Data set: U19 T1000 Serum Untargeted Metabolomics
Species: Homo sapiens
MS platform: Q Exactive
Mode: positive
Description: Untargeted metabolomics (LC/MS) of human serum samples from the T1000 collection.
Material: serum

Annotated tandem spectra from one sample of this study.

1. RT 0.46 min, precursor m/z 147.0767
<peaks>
* [80.9481 4]
* [84.0445 100] (C4H6NO+ loss of CH5NO2)
* [84.0809 25]
* [86.0601 5]
* [101.0711 7] (C4H9N2O+ loss of CH2O2)
* [102.0551 8] (C4H8NO2+ loss of CH3NO)
* [130.0502 94] (C5H8NO3+ loss of NH3)
* [130.0866 11]
* [131.0535 5]
* [147.0766 6] (C5H11N2O3+ (precursor))
</peaks>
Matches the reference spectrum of Glutamine. Formula C5H10N2O3, ion [M+H]+, structure N=C(O)CCC(N)C(=O)O. (Organic acids and derivatives / Carboxylic acids and derivatives)

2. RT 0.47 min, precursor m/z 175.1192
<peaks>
* [60.0561 70]
* [70.0655 100] (C4H8N+)
* [71.0688 4]
* [72.0811 5] (C4H10N+)
* [80.0497 5]
* [92.9004 6]
* [106.9921 8]
* [112.0871 7] (C5H10N3+ loss of CH5NO2)
* [113.0712 14] (C5H9N2O+ loss of CH6N2O)
* [114.0551 5]
* [115.0868 10] (C5H11N2O+ loss of CH4N2O)
* [116.0708 67] (C5H10NO2+ loss of CH5N3)
* [125.0029 11]
* [128.9511 12]
* [130.0978 23] (C5H12N3O+ loss of CH3NO)
* [133.9270 18]
* [151.9372 22]
* [158.0028 6]
* [158.0926 29] (C6H12N3O2+ loss of NH3)
* [159.0767 28]
* [160.0758 21]
* [175.1193 88] (C6H15N4O2+ (precursor))
</peaks>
Level 3: C6H14N4O2 | [M+H]+ | Arginine or isomer | N=C(N)NCCCC(N)C(=O)O. Belongs to Organic acids and derivatives / Carboxylic acids and derivatives.

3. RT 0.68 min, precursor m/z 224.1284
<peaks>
* [58.0656 17] (C3H8N+)
* [59.0690 3]
* [60.0812 7] (C3H10N+)
* [79.0545 8] (C6H7+)
* [84.9598 3]
* [90.9767 4]
* [91.0542 4] (C7H7+)
* [93.0700 33] (C7H9+)
* [94.0732 2]
* [104.9925 8]
* [113.9639 18]
* [119.0494 3] (C8H7O+)
* [119.9406 2]
* [120.0809 2] (C8H10N+)
* [121.0650 22] (C8H9O+)
* [122.0682 2]
* [128.0101 2]
* [131.9744 4]
* [137.9645 5]
* [141.9590 20]
* [143.9971 2]
* [145.8737 2]
* [155.9749 13]
* [156.9827 5]
* [159.9462 3]
* [159.9693 8]
* [162.0079 3]
* [165.0549 41] (C9H9O3+ loss of C3H9N)
* [166.0584 4]
* [174.9941 3]
* [177.9566 9]
* [182.0754 2]
* [182.9621 3]
* [200.9730 10]
* [201.9742 2]
* [224.1283 100] (C12H18NO3+ (precursor))
</peaks>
The ion is C12H18NO3+.

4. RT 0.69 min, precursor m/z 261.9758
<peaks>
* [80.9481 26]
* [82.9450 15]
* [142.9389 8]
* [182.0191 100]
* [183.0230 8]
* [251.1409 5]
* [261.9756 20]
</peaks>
No confident match or formula.

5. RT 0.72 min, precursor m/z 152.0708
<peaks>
* [100.0244 8]
* [110.0089 4]
* [110.0602 84] (C6H8NO+ loss of C2H2O)
* [111.0636 6]
* [128.0195 17]
* [129.0199 6]
* [130.0172 7]
* [152.0708 100] (C8H10NO2+ (precursor))
</peaks>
Acetaminophen, CC(=O)Nc1ccc(O)cc1; C8H9NO2, [M+H]+. No standard was run. Likely class: Phenols.
Possible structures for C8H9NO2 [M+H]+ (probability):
  Acetaminophen, CC(=O)Nc1ccc(O)cc1, p=0.95
  something else, p=0.05

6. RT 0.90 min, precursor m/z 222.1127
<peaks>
* [58.0656 66] (C3H8N+)
* [59.0734 8]
* [60.0813 5] (C3H10N+)
* [79.0544 7] (C6H7+)
* [91.0544 18] (C7H7+)
* [93.0700 17] (C7H9+)
* [113.9639 13]
* [119.0494 56] (C8H7O+)
* [120.0529 4]
* [121.0649 8] (C8H9O+)
* [131.9748 4]
* [135.0443 12] (C8H7O2+ loss of C4H9NO)
* [137.9646 5]
* [141.9590 19]
* [153.9594 5]
* [155.9749 14]
* [156.9826 6]
* [157.9739 3]
* [159.9694 12]
* [163.0389 14] (C9H7O3+ loss of C3H9N)
* [164.9210 3]
* [165.0547 25] (C9H9O3+ loss of C3H7N)
* [174.9934 4]
* [177.9568 8]
* [178.1229 55] (C11H16NO+ loss of CO2)
* [179.1262 8]
* [200.9727 10]
* [222.1127 100] (C12H16NO3+ (precursor))
</peaks>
The ion is C12H16NO3+.

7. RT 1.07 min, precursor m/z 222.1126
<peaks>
* [58.0656 53] (C3H8N+)
* [59.0734 4]
* [60.0812 4] (C3H10N+)
* [79.0544 5] (C6H7+)
* [91.0542 19] (C7H7+)
* [93.0700 15] (C7H9+)
* [113.9639 12]
* [118.0415 3]
* [119.0494 58] (C8H7O+)
* [120.0530 3]
* [120.0810 4] (C8H10N+)
* [121.0650 9] (C8H9O+)
* [131.9746 3]
* [135.0444 12] (C8H7O2+ loss of C4H9NO)
* [137.9643 5]
* [141.9590 11]
* [155.9747 12]
* [156.9826 4]
* [159.9690 4]
* [163.0391 10] (C9H7O3+ loss of C3H9N)
* [165.0547 22] (C9H9O3+ loss of C3H7N)
* [166.0864 3] (C9H12NO2+ loss of C3H4O)
* [175.0869 5]
* [177.9567 4]
* [178.1228 42] (C11H16NO+ loss of CO2)
* [179.1264 6]
* [181.0723 14]
* [200.0778 3]
* [200.9729 11]
* [222.1127 100] (C12H16NO3+ (precursor))
</peaks>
The ion is C12H16NO3+.

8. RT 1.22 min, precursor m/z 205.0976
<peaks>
* [90.9769 4]
* [118.0654 5] (C8H8N+ loss of C3H5NO2)
* [129.0549 20]
* [132.0815 5] (C9H10N+ loss of C2H3NO2)
* [144.0811 13] (C10H10N+ loss of CH3NO2)
* [146.0604 74] (C9H8NO+ loss of C2H5NO)
* [147.0637 8]
* [159.0916 8] (C10H11N2+ loss of CH2O2)
* [171.0655 4]
* [188.0711 100] (C11H10NO2+ loss of NH3)
* [189.0746 14]
</peaks>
Putatively Tryptophan (C11H12N2O2, [M+H]+): NC(Cc1c[nH]c2ccccc12)C(=O)O Could also be O=C(O)CNCc1c[nH]c2ccccc12. Compound class: Indoles and derivatives.

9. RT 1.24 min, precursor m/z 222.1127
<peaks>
* [58.0657 43] (C3H8N+)
* [59.0690 2]
* [59.0735 3]
* [60.0812 4] (C3H10N+)
* [79.0544 4] (C6H7+)
* [91.0543 15] (C7H7+)
* [93.0701 14] (C7H9+)
* [103.0391 5] (C4H7O3+)
* [113.9638 11]
* [119.0494 50] (C8H7O+)
* [120.0527 3]
* [121.0651 10] (C8H9O+)
* [135.0445 12] (C8H7O2+ loss of C4H9NO)
* [141.9590 10]
* [155.9749 9]
* [156.9828 4]
* [159.9694 5]
* [163.0393 8] (C9H7O3+ loss of C3H9N)
* [165.0549 14] (C9H9O3+ loss of C3H7N)
* [174.9932 2]
* [177.9568 7]
* [178.1230 41] (C11H16NO+ loss of CO2)
* [179.1263 6]
* [182.9623 3]
* [200.9727 13]
* [222.1127 100] (C12H16NO3+ (precursor))
</peaks>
The ion is C12H16NO3+.

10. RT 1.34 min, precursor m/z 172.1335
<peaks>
* [55.0184 4] (C3H3O+)
* [84.9598 5]
* [95.0856 7] (C7H11+ loss of C2H7NO2)
* [100.1122 21]
* [119.0859 6] (C9H11+ loss of 2 H2O + NH3)
* [130.9668 11]
* [137.0965 38] (C9H13O+ loss of H2O + NH3)
* [148.9773 14]
* [154.1229 100] (C9H16NO+ loss of H2O)
* [155.1070 5] (C9H15O2+ loss of NH3)
* [155.1262 11]
* [172.1334 62] (C9H18NO2+ (precursor))
</peaks>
Tentative: gabapentin (C9H17NO2, [M+H]+), NCC1(CC(=O)O)CCCCC1, or a close isomer. Belongs to Organic acids and derivatives / Carboxylic acids and derivatives.

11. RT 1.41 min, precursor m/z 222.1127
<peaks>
* [58.0656 48] (C3H8N+)
* [59.0734 4]
* [60.0813 4] (C3H10N+)
* [79.0545 4] (C6H7+)
* [89.0884 2]
* [91.0543 17] (C7H7+)
* [93.0700 13] (C7H9+)
* [113.9639 10]
* [118.0415 2]
* [119.0494 50] (C8H7O+)
* [120.0527 2]
* [121.0651 9] (C8H9O+)
* [131.9748 2]
* [135.0444 13] (C8H7O2+ loss of C4H9NO)
* [137.9645 7]
* [141.9590 11]
* [155.9747 9]
* [156.9827 7]
* [159.9461 3]
* [159.9694 5]
* [163.0392 10] (C9H7O3+ loss of C3H9N)
* [165.0548 20] (C9H9O3+ loss of C3H7N)
* [174.9933 3]
* [177.9565 4]
* [178.1229 42] (C11H16NO+ loss of CO2)
* [179.1264 8]
* [182.9624 3]
* [200.9729 10]
* [222.1126 100] (C12H16NO3+ (precursor))
</peaks>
The ion is C12H16NO3+.

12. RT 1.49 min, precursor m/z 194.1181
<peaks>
* [53.0215 2]
* [58.0656 12] (C3H8N+)
* [71.0014 2]
* [72.0344 2]
* [83.9296 3]
* [83.9921 3]
* [85.9570 3]
* [86.9974 3]
* [89.0598 5]
* [93.8920 3]
* [102.9481 3]
* [109.9591 2]
* [121.0288 5] (C7H5O2+ loss of C4H11N)
* [125.9643 6]
* [130.0170 3]
* [131.9510 5]
* [132.8961 3]
* [135.0443 51] (C8H7O2+ loss of C3H9N)
* [139.1238 3]
* [141.9706 5]
* [142.9781 3]
* [147.9587 2]
* [149.9618 5]
* [160.2010 3]
* [170.9734 7]
* [172.9778 4]
* [194.1181 100] (C11H16NO2+ (precursor))
</peaks>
Likely formula C11H15NO2 ([M+H]+, ion C11H16NO2+).

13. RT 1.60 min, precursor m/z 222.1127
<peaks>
* [58.0657 63] (C3H8N+)
* [59.0734 4]
* [60.0812 7] (C3H10N+)
* [79.0545 3] (C6H7+)
* [91.0544 18] (C7H7+)
* [93.0701 18] (C7H9+)
* [113.9640 9]
* [119.0494 57] (C8H7O+)
* [121.0651 14] (C8H9O+)
* [135.0446 12] (C8H7O2+ loss of C4H9NO)
* [137.9645 3]
* [141.9591 14]
* [155.9751 12]
* [156.9826 6]
* [159.9693 7]
* [163.0391 9] (C9H7O3+ loss of C3H9N)
* [165.0549 21] (C9H9O3+ loss of C3H7N)
* [177.9568 5]
* [178.1230 49] (C11H16NO+ loss of CO2)
* [179.1266 5]
* [200.9728 9]
* [222.1128 100] (C12H16NO3+ (precursor))
</peaks>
The ion is C12H16NO3+.

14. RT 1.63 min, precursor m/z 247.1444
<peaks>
* [60.0813 60] (C3H10N+ protonated trimethylamine)
* [144.0808 9] (C10H10N+)
* [146.0604 45] (C9H8NO+)
* [147.0636 6]
* [188.0710 100] (C11H10NO2+ loss of C3H9N)
* [189.0746 12]
* [247.1443 5] (C14H19N2O2+ (precursor))
</peaks>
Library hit: Hypaphorine; C14H18N2O2; [M+H]+; C[N+](C)(C)C(Cc1c[nH]c2ccccc12)C(=O)[O-]. Compound class: Organic acids and derivatives > Carboxylic acids and derivatives.

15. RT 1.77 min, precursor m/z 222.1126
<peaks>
* [58.0656 60] (C3H8N+)
* [59.0734 6]
* [60.0812 6] (C3H10N+)
* [79.0544 4] (C6H7+)
* [90.9767 3]
* [91.0543 15] (C7H7+)
* [93.0700 13] (C7H9+)
* [113.9640 13]
* [118.0415 3]
* [119.0494 63] (C8H7O+)
* [120.0527 6]
* [121.0650 14] (C8H9O+)
* [135.0444 14] (C8H7O2+ loss of C4H9NO)
* [137.9646 6]
* [141.9591 12]
* [155.9750 12]
* [156.9826 6]
* [159.9693 7]
* [163.0390 11] (C9H7O3+ loss of C3H9N)
* [164.9210 3]
* [165.0548 22] (C9H9O3+ loss of C3H7N)
* [177.9566 9]
* [178.1229 50] (C11H16NO+ loss of CO2)
* [179.1263 7]
* [200.9728 10]
* [222.1126 100] (C12H16NO3+ (precursor))
</peaks>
The ion is C12H16NO3+.

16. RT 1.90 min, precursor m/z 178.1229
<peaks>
* [58.0656 12] (C3H8N+)
* [88.0217 6]
* [91.0543 10] (C7H7+ loss of C4H9NO)
* [105.0337 100] (C7H5O+ loss of C4H11N)
* [119.0493 33] (C8H7O+ loss of C3H9N)
* [120.0530 4]
* [131.9747 11]
* [155.9753 5]
* [178.1230 75] (C11H16NO+ (precursor))
</peaks>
The ion is C11H16NO+.
Possible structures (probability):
  trimethyl(phenacyl)azanium, C[N+](C)(C)CC(=O)c1ccccc1 as [M]+, p=0.30
  Rebemide, CCN(CC)C(=O)c1ccccc1 as [M+H]+, p=0.12
  something else, p=0.58

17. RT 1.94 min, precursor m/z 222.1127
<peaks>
* [58.0656 54] (C3H8N+)
* [59.0734 6]
* [60.0812 5] (C3H10N+)
* [79.0545 5] (C6H7+)
* [91.0543 16] (C7H7+)
* [93.0700 15] (C7H9+)
* [113.9640 16]
* [118.0415 3]
* [119.0494 55] (C8H7O+)
* [120.0528 5]
* [121.0650 13] (C8H9O+)
* [131.9747 3]
* [135.0444 16] (C8H7O2+ loss of C4H9NO)
* [136.0477 2]
* [137.9644 3]
* [141.9590 16]
* [155.9749 9]
* [156.9825 4]
* [159.9694 6]
* [163.0391 13] (C9H7O3+ loss of C3H9N)
* [165.0549 22] (C9H9O3+ loss of C3H7N)
* [177.9569 6]
* [178.1229 53] (C11H16NO+ loss of CO2)
* [179.1263 9]
* [182.9626 3]
* [200.9728 6]
* [222.1127 100] (C12H16NO3+ (precursor))
</peaks>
The ion is C12H16NO3+.

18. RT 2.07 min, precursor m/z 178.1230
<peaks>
* [58.0656 12] (C3H8N+)
* [73.0286 5]
* [78.8909 5]
* [88.0215 9]
* [89.1111 4]
* [91.0544 18] (C7H7+ loss of C4H9NO)
* [105.0338 5] (C7H5O+ loss of C4H11N)
* [119.0494 38] (C8H7O+ loss of C3H9N)
* [120.0527 5]
* [121.0651 5] (C8H9O+ loss of C3H7N)
* [131.9748 7]
* [132.0542 5]
* [149.9855 6]
* [178.1230 100] (C11H16NO+ (precursor))
</peaks>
The ion is C11H16NO+.
Possible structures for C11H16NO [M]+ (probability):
  (2-formylphenyl)methyl-trimethylazanium, C[N+](C)(C)Cc1ccccc1C=O, p=0.19
  [(E)-2-(4-hydroxyphenyl)ethenyl]-trimethylazanium, C[N+](C)(C)C=Cc1ccc(O)cc1, p=0.09
  (3-formylphenyl)methyl-trimethylazanium, C[N+](C)(C)Cc1cccc(C=O)c1, p=0.05
  trimethyl(phenacyl)azanium, C[N+](C)(C)CC(=O)c1ccccc1, p=0.04
  something else, p=0.63
